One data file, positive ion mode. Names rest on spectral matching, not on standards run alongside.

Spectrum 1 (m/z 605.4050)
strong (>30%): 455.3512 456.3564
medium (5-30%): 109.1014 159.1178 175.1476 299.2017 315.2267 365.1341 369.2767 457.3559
Composition C35H57O8+; not identified further. RT = 271 s.
Assigned peaks: 455.3512 C30H47O3+; 369.2767 C25H37O2+; 299.2017 C20H27O2+; 175.1476 C13H19+; 109.1014 C8H13+

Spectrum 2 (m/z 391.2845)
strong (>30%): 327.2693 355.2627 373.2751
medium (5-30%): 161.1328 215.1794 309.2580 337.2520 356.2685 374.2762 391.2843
[M+H]+ of C24H38O4. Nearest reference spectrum 12-Ketolithocholic acid, CC(CCC(=O)O)C1CCC2C3CCC4CC(O)CCC4(C)C3CC(=O)C12C; the fit is partial, so an isomer is as likely. Could also be 3a,7k-chenodeoxy-cholic-acid (CC(CCC(=O)O)C1CCC2C3C(=O)CC4CC(O)CCC4(C)C3CCC12C). Compound class: Steroids and steroid derivatives. RT = 285 s.
Assigned peaks: 391.2843 C24H39O4+ precursor; 373.2751 C24H37O3+ (loss of H2O); 355.2627 C24H35O2+ (loss of 2 H2O); 337.2520 C24H33O+ (loss of 3 H2O); 327.2693 C23H35O+ (loss of CH2O2 + H2O); 309.2580 C23H33+ (loss of CH6O4); 215.1794 C16H23+; 161.1328 C12H17+

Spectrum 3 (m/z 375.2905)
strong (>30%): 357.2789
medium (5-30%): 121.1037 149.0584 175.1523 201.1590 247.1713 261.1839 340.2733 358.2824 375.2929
Composition C24H39O3+; not identified further. RT = 292 s.
Assigned peaks: 375.2929 C24H39O3+ precursor; 357.2789 C24H37O2+ (loss of H2O); 261.1839 C17H25O2+

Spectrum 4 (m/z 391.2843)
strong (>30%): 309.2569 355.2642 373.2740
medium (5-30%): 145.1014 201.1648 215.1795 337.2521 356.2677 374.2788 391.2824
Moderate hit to 12-Ketolithocholic acid, CC(CCC(=O)O)C1CCC2C3CCC4CC(O)CCC4(C)C3CC(=O)C12C; C24H38O4 as [M+H]+. The formula is firmer than the structure. RT = 295 s.
Assigned peaks: 391.2824 C24H39O4+ precursor; 373.2740 C24H37O3+ (loss of H2O); 355.2642 C24H35O2+ (loss of 2 H2O); 337.2521 C24H33O+ (loss of 3 H2O); 309.2569 C23H33+ (loss of CH6O4); 215.1795 C16H23+; 145.1014 C11H13+

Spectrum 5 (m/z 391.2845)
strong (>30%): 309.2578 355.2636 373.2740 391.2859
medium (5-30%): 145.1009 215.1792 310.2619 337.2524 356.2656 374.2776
Level 2: 12-Ketolithocholic acid | C24H38O4 | [M+H]+ | CC(CCC(=O)O)C1CCC2C3CCC4CC(O)CCC4(C)C3CC(=O)C12C. (Lipids and lipid-like molecules / Steroids and steroid derivatives). RT = 296 s.
Assigned peaks: 391.2859 C24H39O4+ precursor; 373.2740 C24H37O3+ (loss of H2O); 355.2636 C24H35O2+ (loss of 2 H2O); 337.2524 C24H33O+ (loss of 3 H2O); 309.2578 C23H33+ (loss of CH6O4); 215.1792 C16H23+; 145.1009 C11H13+

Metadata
Organism or sample type: Homo sapiens
Acquired on: maXis
Material: feces
Dataset: Danone fermentation study
